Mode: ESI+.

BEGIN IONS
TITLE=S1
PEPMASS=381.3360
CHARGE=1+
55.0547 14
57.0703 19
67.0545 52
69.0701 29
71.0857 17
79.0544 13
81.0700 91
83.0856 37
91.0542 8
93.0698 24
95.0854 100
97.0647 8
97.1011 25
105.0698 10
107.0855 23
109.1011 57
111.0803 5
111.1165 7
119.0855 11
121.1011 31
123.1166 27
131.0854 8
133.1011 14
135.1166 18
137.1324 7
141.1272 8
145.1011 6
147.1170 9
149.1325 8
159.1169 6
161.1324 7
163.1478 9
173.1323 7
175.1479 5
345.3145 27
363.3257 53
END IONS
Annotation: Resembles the [M+H-H2O]+ spectrum of FA 18:1;O2 (m/z 297.2424); the precursor differs by +C6H12. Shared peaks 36, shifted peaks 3. Ion formula C24H45O3+. Likely change: C6H12 more (longer chain). The link is tentative. It comes off at 6.2 min.
Peak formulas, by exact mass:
  363.3257: C24H43O2+
  345.3145: C24H41O+
  175.1479: C13H19+
  173.1323: C13H17+
  163.1478: C12H19+
  161.1324: C12H17+
  159.1169: C12H15+
  141.1272: C9H17O+
  137.1324: C10H17+
  131.0854: C10H11+
  119.0855: C9H11+
  111.1165: C8H15+
  111.0803: C7H11O+
  109.1011: C8H13+
  107.0855: C8H11+
  105.0698: C8H9+
  97.1011: C7H13+
  97.0647: C6H9O+
  95.0854: C7H11+
  93.0698: C7H9+
  91.0542: C7H7+
  83.0856: C6H11+
  81.0700: C6H9+
  79.0544: C6H7+
  71.0857: C5H11+
  69.0701: C5H9+
  67.0545: C5H7+
  57.0703: C4H9+
  55.0547: C4H7+

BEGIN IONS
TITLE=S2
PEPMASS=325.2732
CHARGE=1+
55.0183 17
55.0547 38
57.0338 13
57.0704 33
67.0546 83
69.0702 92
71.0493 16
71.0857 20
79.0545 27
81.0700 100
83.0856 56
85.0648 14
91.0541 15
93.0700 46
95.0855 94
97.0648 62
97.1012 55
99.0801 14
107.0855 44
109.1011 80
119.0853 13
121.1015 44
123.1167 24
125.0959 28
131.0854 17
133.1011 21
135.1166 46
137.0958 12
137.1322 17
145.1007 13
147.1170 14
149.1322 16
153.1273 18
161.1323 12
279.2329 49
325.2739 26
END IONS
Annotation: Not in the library, but it fragments like FA 18:2;O offset by +28.0313 = +C2H4. 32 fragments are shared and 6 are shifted. Formula C20H36O3, [M+H]+. Most simply C2H4 more (chain two carbons longer, or two methyls), position undetermined. It comes off at 6.4 min.
Peak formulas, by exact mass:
  325.2739: C20H37O3+ precursor
  161.1323: C12H17+
  153.1273: C10H17O+
  137.1322: C10H17+
  131.0854: C10H11+
  125.0959: C8H13O+
  119.0853: C9H11+
  109.1011: C8H13+
  107.0855: C8H11+
  99.0801: C6H11O+
  97.1012: C7H13+
  97.0648: C6H9O+
  95.0855: C7H11+
  93.0700: C7H9+
  91.0541: C7H7+
  85.0648: C5H9O+
  83.0856: C6H11+
  81.0700: C6H9+
  79.0545: C6H7+
  71.0857: C5H11+
  71.0493: C4H7O+
  69.0702: C5H9+
  67.0546: C5H7+
  57.0704: C4H9+
  55.0547: C4H7+
  55.0183: C3H3O+

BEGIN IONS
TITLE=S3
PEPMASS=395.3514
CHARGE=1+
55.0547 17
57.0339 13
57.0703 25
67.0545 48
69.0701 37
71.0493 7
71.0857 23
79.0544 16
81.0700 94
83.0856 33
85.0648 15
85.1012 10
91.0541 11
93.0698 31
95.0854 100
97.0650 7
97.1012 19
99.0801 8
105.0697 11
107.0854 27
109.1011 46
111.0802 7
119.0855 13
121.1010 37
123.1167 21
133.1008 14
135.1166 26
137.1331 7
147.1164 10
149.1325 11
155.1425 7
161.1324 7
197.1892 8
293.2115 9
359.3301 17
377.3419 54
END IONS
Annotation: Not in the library, but it fragments like FA 22:1 offset by +56.0262 = +C3H4O. 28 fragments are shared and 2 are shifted. Likely C25H46O3, observed as [M+H]+. The formula is firmer than the structure. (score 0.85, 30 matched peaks). It comes off at 6.2 min.
Peak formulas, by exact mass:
  377.3419: C25H45O2+
  359.3301: C25H43O+
  137.1331: C10H17+
  111.0802: C7H11O+
  109.1011: C8H13+
  107.0854: C8H11+
  99.0801: C6H11O+
  97.1012: C7H13+
  97.0650: C6H9O+
  95.0854: C7H11+
  93.0698: C7H9+
  85.1012: C6H13+
  85.0648: C5H9O+
  83.0856: C6H11+
  81.0700: C6H9+
  79.0544: C6H7+
  71.0857: C5H11+
  71.0493: C4H7O+
  69.0701: C5H9+
  67.0545: C5H7+
  57.0703: C4H9+
  57.0339: C3H5O+
  55.0547: C4H7+

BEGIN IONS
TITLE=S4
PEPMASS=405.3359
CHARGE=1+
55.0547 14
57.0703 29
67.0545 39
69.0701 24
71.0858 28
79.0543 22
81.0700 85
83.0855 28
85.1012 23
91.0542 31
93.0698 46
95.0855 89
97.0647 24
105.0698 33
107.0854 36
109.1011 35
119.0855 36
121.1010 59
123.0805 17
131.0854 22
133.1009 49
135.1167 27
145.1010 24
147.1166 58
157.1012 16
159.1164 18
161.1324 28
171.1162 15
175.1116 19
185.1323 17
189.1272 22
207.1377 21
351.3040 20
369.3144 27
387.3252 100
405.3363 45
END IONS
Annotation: Composition C26H45O3+; not identified further. It comes off at 5.7 min.
Peak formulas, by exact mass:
  405.3363: C26H45O3+ precursor
  387.3252: C26H43O2+
  369.3144: C26H41O+
  351.3040: C26H39+
  207.1377: C13H19O2+
  189.1272: C13H17O+
  185.1323: C14H17+
  175.1116: C12H15O+
  171.1162: C13H15+
  161.1324: C12H17+
  159.1164: C12H15+
  157.1012: C12H13+
  131.0854: C10H11+
  123.0805: C8H11O+
  119.0855: C9H11+
  109.1011: C8H13+
  107.0854: C8H11+
  105.0698: C8H9+
  97.0647: C6H9O+
  95.0855: C7H11+
  93.0698: C7H9+
  91.0542: C7H7+
  85.1012: C6H13+
  83.0855: C6H11+
  81.0700: C6H9+
  79.0543: C6H7+
  71.0858: C5H11+
  69.0701: C5H9+
  67.0545: C5H7+
  57.0703: C4H9+
  55.0547: C4H7+

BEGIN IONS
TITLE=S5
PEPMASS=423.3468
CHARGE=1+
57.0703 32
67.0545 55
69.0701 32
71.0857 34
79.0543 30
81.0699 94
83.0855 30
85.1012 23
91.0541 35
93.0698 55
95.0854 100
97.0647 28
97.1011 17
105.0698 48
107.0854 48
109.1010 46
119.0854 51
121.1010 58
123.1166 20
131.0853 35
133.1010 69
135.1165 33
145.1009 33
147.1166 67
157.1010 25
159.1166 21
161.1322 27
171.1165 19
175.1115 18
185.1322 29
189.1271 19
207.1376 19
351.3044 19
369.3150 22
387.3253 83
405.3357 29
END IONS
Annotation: Composition C26H47O4+; not identified further. It comes off at 5.7 min.
Peak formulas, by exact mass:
  405.3357: C26H45O3+
  387.3253: C26H43O2+
  369.3150: C26H41O+
  351.3044: C26H39+
  207.1376: C13H19O2+
  189.1271: C13H17O+
  185.1322: C14H17+
  175.1115: C12H15O+
  171.1165: C13H15+
  161.1322: C12H17+
  159.1166: C12H15+
  157.1010: C12H13+
  131.0853: C10H11+
  119.0854: C9H11+
  109.1010: C8H13+
  107.0854: C8H11+
  105.0698: C8H9+
  97.1011: C7H13+
  97.0647: C6H9O+
  95.0854: C7H11+
  93.0698: C7H9+
  91.0541: C7H7+
  85.1012: C6H13+
  83.0855: C6H11+
  81.0699: C6H9+
  79.0543: C6H7+
  71.0857: C5H11+
  69.0701: C5H9+
  67.0545: C5H7+
  57.0703: C4H9+

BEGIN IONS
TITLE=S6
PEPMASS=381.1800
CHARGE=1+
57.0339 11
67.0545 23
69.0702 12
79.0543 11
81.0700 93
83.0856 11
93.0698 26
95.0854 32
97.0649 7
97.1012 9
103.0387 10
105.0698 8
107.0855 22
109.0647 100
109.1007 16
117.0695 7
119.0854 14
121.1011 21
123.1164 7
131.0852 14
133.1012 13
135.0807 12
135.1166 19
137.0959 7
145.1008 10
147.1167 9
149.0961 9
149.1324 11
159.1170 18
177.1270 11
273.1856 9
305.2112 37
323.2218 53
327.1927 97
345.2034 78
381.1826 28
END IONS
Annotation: Likely formula C19H31ClO4 ([M+Na]+, ion C19H31ClNaO4+). It comes off at 6.5 min.
Peak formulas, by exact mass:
  381.1826: C19H31ClNaO4+ precursor
  345.2034: C19H30NaO4+
  323.2218: C19H31O4+
  305.2112: C19H29O3+
  273.1856: C18H25O2+
  177.1270: C12H17O+
  159.1170: C12H15+
  149.0961: C10H13O+
  137.0959: C9H13O+
  135.0807: C9H11O+
  131.0852: C10H11+
  119.0854: C9H11+
  117.0695: C9H9+
  109.1007: C8H13+
  109.0647: C7H9O+
  107.0855: C8H11+
  105.0698: C8H9+
  103.0387: C4H7O3+
  97.1012: C7H13+
  97.0649: C6H9O+
  95.0854: C7H11+
  93.0698: C7H9+
  83.0856: C6H11+
  81.0700: C6H9+
  79.0543: C6H7+
  69.0702: C5H9+
  67.0545: C5H7+
  57.0339: C3H5O+

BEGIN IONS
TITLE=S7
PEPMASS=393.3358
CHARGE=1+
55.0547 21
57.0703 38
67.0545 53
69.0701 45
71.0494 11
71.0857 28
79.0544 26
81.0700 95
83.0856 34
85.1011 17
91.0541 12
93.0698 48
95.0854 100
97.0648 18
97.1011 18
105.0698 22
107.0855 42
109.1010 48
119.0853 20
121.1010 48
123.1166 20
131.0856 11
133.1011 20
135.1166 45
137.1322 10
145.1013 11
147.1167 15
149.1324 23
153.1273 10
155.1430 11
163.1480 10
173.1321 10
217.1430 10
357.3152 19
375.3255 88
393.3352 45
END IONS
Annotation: Composition C25H45O3+; not identified further. It comes off at 5.8 min.
Peak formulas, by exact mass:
  393.3352: C25H45O3+ precursor
  375.3255: C25H43O2+
  357.3152: C25H41O+
  173.1321: C13H17+
  163.1480: C12H19+
  155.1430: C10H19O+
  153.1273: C10H17O+
  137.1322: C10H17+
  131.0856: C10H11+
  119.0853: C9H11+
  109.1010: C8H13+
  107.0855: C8H11+
  105.0698: C8H9+
  97.1011: C7H13+
  97.0648: C6H9O+
  95.0854: C7H11+
  93.0698: C7H9+
  91.0541: C7H7+
  85.1011: C6H13+
  83.0856: C6H11+
  81.0700: C6H9+
  79.0544: C6H7+
  71.0857: C5H11+
  71.0494: C4H7O+
  69.0701: C5H9+
  67.0545: C5H7+
  57.0703: C4H9+
  55.0547: C4H7+

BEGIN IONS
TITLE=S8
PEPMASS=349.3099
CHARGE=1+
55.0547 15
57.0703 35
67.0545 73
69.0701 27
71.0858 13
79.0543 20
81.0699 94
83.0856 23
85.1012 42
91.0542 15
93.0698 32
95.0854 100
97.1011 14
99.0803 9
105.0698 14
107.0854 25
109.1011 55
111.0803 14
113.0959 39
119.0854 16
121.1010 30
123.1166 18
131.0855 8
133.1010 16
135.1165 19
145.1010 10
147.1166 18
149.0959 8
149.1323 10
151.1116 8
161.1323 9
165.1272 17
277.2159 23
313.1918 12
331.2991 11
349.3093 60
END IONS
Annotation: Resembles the [M+H-H2O]+ spectrum of FA 20:2;O (m/z 307.2632); the precursor differs by +C3H6. (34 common, 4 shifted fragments) That gives C23H41O2+. Most simply C3H6 more (longer chain), position undetermined. The formula is firmer than the structure. It comes off at 6.0 min.
Peak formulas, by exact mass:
  349.3093: C23H41O2+ precursor
  331.2991: C23H39O+
  165.1272: C11H17O+
  161.1323: C12H17+
  149.0959: C10H13O+
  131.0855: C10H11+
  119.0854: C9H11+
  113.0959: C7H13O+
  111.0803: C7H11O+
  109.1011: C8H13+
  107.0854: C8H11+
  105.0698: C8H9+
  99.0803: C6H11O+
  97.1011: C7H13+
  95.0854: C7H11+
  93.0698: C7H9+
  91.0542: C7H7+
  85.1012: C6H13+
  83.0856: C6H11+
  81.0699: C6H9+
  79.0543: C6H7+
  71.0858: C5H11+
  69.0701: C5H9+
  67.0545: C5H7+
  57.0703: C4H9+
  55.0547: C4H7+

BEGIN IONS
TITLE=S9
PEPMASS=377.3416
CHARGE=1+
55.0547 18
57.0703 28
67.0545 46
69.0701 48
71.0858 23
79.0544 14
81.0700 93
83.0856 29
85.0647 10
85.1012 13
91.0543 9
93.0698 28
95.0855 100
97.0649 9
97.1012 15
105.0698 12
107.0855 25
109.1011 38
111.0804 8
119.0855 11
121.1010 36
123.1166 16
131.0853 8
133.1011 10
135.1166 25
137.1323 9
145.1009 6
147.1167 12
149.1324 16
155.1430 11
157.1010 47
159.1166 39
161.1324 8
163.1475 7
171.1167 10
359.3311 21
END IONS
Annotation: Composition C25H45O2+; not identified further. It comes off at 6.3 min.
Peak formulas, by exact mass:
  359.3311: C25H43O+
  171.1167: C13H15+
  163.1475: C12H19+
  161.1324: C12H17+
  159.1166: C12H15+
  157.1010: C12H13+
  155.1430: C10H19O+
  137.1323: C10H17+
  131.0853: C10H11+
  119.0855: C9H11+
  111.0804: C7H11O+
  109.1011: C8H13+
  107.0855: C8H11+
  105.0698: C8H9+
  97.1012: C7H13+
  97.0649: C6H9O+
  95.0855: C7H11+
  93.0698: C7H9+
  91.0543: C7H7+
  85.1012: C6H13+
  85.0647: C5H9O+
  83.0856: C6H11+
  81.0700: C6H9+
  79.0544: C6H7+
  71.0858: C5H11+
  69.0701: C5H9+
  67.0545: C5H7+
  57.0703: C4H9+
  55.0547: C4H7+

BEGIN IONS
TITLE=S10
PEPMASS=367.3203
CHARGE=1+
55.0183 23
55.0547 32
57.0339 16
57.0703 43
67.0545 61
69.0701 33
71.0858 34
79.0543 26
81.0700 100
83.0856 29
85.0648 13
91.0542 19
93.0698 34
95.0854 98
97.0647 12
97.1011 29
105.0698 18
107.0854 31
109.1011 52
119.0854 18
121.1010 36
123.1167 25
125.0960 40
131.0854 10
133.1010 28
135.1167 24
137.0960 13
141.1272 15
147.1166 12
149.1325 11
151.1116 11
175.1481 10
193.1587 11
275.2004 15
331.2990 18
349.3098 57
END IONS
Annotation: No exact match. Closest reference: FA 22:1 ([M+H]+ 339.3258), shifted by +27.9949 (+CO). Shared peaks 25, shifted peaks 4. That gives C23H42O3 ([M+H]+). The scaffold is a hypothesis. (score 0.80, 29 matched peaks). It comes off at 6.0 min.
Peak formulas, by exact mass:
  349.3098: C23H41O2+
  331.2990: C23H39O+
  193.1587: C13H21O+
  151.1116: C10H15O+
  137.0960: C9H13O+
  125.0960: C8H13O+
  109.1011: C8H13+
  107.0854: C8H11+
  97.1011: C7H13+
  97.0647: C6H9O+
  95.0854: C7H11+
  93.0698: C7H9+
  85.0648: C5H9O+
  83.0856: C6H11+
  81.0700: C6H9+
  79.0543: C6H7+
  71.0858: C5H11+
  69.0701: C5H9+
  67.0545: C5H7+
  57.0703: C4H9+
  57.0339: C3H5O+
  55.0547: C4H7+

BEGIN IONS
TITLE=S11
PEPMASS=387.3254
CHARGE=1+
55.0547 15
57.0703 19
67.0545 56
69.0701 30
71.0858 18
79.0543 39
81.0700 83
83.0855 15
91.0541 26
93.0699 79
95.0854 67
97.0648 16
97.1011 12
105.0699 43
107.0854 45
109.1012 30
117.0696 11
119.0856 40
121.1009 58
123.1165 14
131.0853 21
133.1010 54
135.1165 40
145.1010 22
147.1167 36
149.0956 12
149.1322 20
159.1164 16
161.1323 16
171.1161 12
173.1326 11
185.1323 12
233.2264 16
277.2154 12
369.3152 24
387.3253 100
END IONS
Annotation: Composition C26H43O2+; not identified further. It comes off at 5.7 min.
Peak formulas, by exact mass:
  387.3253: C26H43O2+ precursor
  369.3152: C26H41O+
  277.2154: C18H29O2+
  233.2264: C17H29+
  185.1323: C14H17+
  173.1326: C13H17+
  171.1161: C13H15+
  161.1323: C12H17+
  159.1164: C12H15+
  149.0956: C10H13O+
  131.0853: C10H11+
  119.0856: C9H11+
  117.0696: C9H9+
  109.1012: C8H13+
  107.0854: C8H11+
  105.0699: C8H9+
  97.1011: C7H13+
  97.0648: C6H9O+
  95.0854: C7H11+
  93.0699: C7H9+
  91.0541: C7H7+
  83.0855: C6H11+
  81.0700: C6H9+
  79.0543: C6H7+
  71.0858: C5H11+
  69.0701: C5H9+
  67.0545: C5H7+
  57.0703: C4H9+
  55.0547: C4H7+

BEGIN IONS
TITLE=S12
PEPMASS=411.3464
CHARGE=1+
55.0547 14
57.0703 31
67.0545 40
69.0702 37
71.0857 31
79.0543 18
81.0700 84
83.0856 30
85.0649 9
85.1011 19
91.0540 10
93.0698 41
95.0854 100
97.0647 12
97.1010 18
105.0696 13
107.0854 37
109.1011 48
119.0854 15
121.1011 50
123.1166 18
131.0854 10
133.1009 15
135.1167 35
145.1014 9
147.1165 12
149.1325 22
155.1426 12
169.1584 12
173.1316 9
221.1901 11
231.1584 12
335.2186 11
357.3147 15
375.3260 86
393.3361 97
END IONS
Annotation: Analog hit: MG 24:1 | [M+H]+ | delta -30.0470 | -C2H6. (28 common, 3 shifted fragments) Formula C25H46O4, [M+H]+. The formula is firmer than the structure. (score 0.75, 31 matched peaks). It comes off at 5.9 min.
Peak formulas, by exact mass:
  173.1316: C13H17+
  131.0854: C10H11+
  119.0854: C9H11+
  109.1011: C8H13+
  107.0854: C8H11+
  105.0696: C8H9+
  97.1010: C7H13+
  97.0647: C6H9O+
  95.0854: C7H11+
  93.0698: C7H9+
  91.0540: C7H7+
  85.1011: C6H13+
  85.0649: C5H9O+
  83.0856: C6H11+
  81.0700: C6H9+
  79.0543: C6H7+
  71.0857: C5H11+
  69.0702: C5H9+
  67.0545: C5H7+
  57.0703: C4H9+
  55.0547: C4H7+

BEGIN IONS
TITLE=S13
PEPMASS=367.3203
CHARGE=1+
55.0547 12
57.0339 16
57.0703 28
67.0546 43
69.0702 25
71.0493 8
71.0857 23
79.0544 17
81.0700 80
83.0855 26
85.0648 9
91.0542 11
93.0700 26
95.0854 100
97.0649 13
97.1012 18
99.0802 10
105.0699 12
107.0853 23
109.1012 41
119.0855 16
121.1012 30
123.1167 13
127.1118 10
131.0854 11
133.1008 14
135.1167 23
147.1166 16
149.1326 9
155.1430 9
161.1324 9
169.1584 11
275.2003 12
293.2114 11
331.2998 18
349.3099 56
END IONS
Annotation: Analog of FA 20:2; mass difference +58.0419, +C3H6O. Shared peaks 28, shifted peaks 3. Ion C23H43O3+, neutral C23H42O3. The scaffold is a hypothesis. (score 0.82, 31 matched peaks). It comes off at 6.3 min.
Peak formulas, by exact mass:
  349.3099: C23H41O2+
  331.2998: C23H39O+
  169.1584: C11H21O+
  161.1324: C12H17+
  155.1430: C10H19O+
  119.0855: C9H11+
  109.1012: C8H13+
  107.0853: C8H11+
  105.0699: C8H9+
  99.0802: C6H11O+
  97.1012: C7H13+
  97.0649: C6H9O+
  95.0854: C7H11+
  93.0700: C7H9+
  91.0542: C7H7+
  85.0648: C5H9O+
  83.0855: C6H11+
  81.0700: C6H9+
  79.0544: C6H7+
  67.0546: C5H7+

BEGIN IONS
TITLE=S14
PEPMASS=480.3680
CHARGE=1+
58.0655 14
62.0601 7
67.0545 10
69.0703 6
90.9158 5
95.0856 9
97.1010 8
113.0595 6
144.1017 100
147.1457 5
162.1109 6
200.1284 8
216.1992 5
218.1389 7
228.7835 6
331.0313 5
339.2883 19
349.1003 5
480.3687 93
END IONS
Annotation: Best ion formula, uncertain: C28H50NO5+. It comes off at 6.4 min.
Peak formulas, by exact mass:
  480.3687: C28H50NO5+ precursor
  339.2883: C21H39O3+
  218.1389: C10H20NO4+
  200.1284: C10H18NO3+
  144.1017: C7H14NO2+
  113.0595: C6H9O2+
  97.1010: C7H13+
  95.0856: C7H11+
  69.0703: C5H9+
  67.0545: C5H7+
  62.0601: C2H8NO+
  58.0655: C3H8N+

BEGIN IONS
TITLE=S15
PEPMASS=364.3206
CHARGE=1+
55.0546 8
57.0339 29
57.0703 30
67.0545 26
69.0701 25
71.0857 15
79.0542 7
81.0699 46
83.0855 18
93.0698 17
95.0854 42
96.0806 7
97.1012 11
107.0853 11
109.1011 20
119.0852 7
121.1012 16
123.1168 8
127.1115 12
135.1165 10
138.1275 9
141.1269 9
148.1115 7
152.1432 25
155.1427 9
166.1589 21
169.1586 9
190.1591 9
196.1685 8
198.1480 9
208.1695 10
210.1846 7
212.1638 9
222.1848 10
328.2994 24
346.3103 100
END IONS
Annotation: Composition C23H42NO2+; not identified further. It comes off at 5.6 min.
Peak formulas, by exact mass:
  346.3103: C23H40NO+
  328.2994: C23H38N+
  222.1848: C14H24NO+
  212.1638: C12H22NO2+
  210.1846: C13H24NO+
  208.1695: C13H22NO+
  198.1480: C11H20NO2+
  196.1685: C12H22NO+
  190.1591: C13H20N+
  169.1586: C11H21O+
  166.1589: C11H20N+
  155.1427: C10H19O+
  152.1432: C10H18N+
  148.1115: C10H14N+
  141.1269: C9H17O+
  138.1275: C9H16N+
  127.1115: C8H15O+
  119.0852: C9H11+
  109.1011: C8H13+
  107.0853: C8H11+
  97.1012: C7H13+
  96.0806: C6H10N+
  95.0854: C7H11+
  93.0698: C7H9+
  83.0855: C6H11+
  81.0699: C6H9+
  79.0542: C6H7+
  71.0857: C5H11+
  69.0701: C5H9+
  67.0545: C5H7+
  57.0703: C4H9+
  57.0339: C3H5O+
  55.0546: C4H7+

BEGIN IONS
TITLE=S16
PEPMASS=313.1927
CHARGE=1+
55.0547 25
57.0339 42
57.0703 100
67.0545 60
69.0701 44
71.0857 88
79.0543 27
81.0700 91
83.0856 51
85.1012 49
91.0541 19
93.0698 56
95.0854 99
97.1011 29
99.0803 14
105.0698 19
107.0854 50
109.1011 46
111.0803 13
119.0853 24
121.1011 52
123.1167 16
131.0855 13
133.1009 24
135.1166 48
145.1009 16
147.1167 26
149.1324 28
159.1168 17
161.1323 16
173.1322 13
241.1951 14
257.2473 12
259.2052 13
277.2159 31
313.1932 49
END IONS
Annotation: Formula only (level 4): ion C18H30ClO2+; adduct uncertain. It comes off at 6.3 min.
Peak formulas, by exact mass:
  313.1932: C18H30ClO2+ precursor
  277.2159: C18H29O2+
  259.2052: C18H27O+
  241.1951: C18H25+
  161.1323: C12H17+
  159.1168: C12H15+
  131.0855: C10H11+
  119.0853: C9H11+
  111.0803: C7H11O+
  109.1011: C8H13+
  107.0854: C8H11+
  105.0698: C8H9+
  99.0803: C6H11O+
  97.1011: C7H13+
  95.0854: C7H11+
  93.0698: C7H9+
  91.0541: C7H7+
  85.1012: C6H13+
  83.0856: C6H11+
  81.0700: C6H9+
  79.0543: C6H7+
  71.0857: C5H11+
  69.0701: C5H9+
  67.0545: C5H7+
  57.0703: C4H9+
  57.0339: C3H5O+
  55.0547: C4H7+

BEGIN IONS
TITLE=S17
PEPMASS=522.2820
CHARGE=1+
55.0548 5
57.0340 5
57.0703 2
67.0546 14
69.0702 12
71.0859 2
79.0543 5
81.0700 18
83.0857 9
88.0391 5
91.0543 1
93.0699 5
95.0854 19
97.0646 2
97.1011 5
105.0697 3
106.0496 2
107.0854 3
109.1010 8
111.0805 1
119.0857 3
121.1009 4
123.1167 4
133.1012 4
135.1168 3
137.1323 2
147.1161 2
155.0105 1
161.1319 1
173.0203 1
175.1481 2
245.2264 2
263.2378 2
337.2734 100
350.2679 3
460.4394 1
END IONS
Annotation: Composition C24H45NO9P+; not identified further. It comes off at 5.8 min.
Peak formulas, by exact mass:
  337.2734: C21H37O3+
  109.1010: C8H13+
  97.1011: C7H13+
  95.0854: C7H11+
  93.0699: C7H9+
  88.0391: C3H6NO2+
  83.0857: C6H11+
  81.0700: C6H9+
  79.0543: C6H7+
  69.0702: C5H9+
  67.0546: C5H7+
  57.0340: C3H5O+
  55.0548: C4H7+

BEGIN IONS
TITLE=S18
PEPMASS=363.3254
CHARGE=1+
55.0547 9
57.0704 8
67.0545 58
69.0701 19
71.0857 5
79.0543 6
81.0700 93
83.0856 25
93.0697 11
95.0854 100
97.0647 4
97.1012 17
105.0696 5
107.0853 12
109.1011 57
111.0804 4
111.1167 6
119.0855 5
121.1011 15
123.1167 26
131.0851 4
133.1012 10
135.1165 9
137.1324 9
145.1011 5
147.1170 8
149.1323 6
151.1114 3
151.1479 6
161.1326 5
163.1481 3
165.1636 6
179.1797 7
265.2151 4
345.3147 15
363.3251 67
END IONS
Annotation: Composition C24H43O2+; not identified further. It comes off at 6.2 min.
Peak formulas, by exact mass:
  363.3251: C24H43O2+ precursor
  345.3147: C24H41O+
  179.1797: C13H23+
  165.1636: C12H21+
  161.1326: C12H17+
  151.1479: C11H19+
  137.1324: C10H17+
  119.0855: C9H11+
  111.1167: C8H15+
  109.1011: C8H13+
  107.0853: C8H11+
  105.0696: C8H9+
  97.1012: C7H13+
  97.0647: C6H9O+
  95.0854: C7H11+
  93.0697: C7H9+
  83.0856: C6H11+
  81.0700: C6H9+
  79.0543: C6H7+
  71.0857: C5H11+
  69.0701: C5H9+
  67.0545: C5H7+
  57.0704: C4H9+
  55.0547: C4H7+

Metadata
Source given for the study: environmental samples
Mass spectrometer: Q Exactive
Preparation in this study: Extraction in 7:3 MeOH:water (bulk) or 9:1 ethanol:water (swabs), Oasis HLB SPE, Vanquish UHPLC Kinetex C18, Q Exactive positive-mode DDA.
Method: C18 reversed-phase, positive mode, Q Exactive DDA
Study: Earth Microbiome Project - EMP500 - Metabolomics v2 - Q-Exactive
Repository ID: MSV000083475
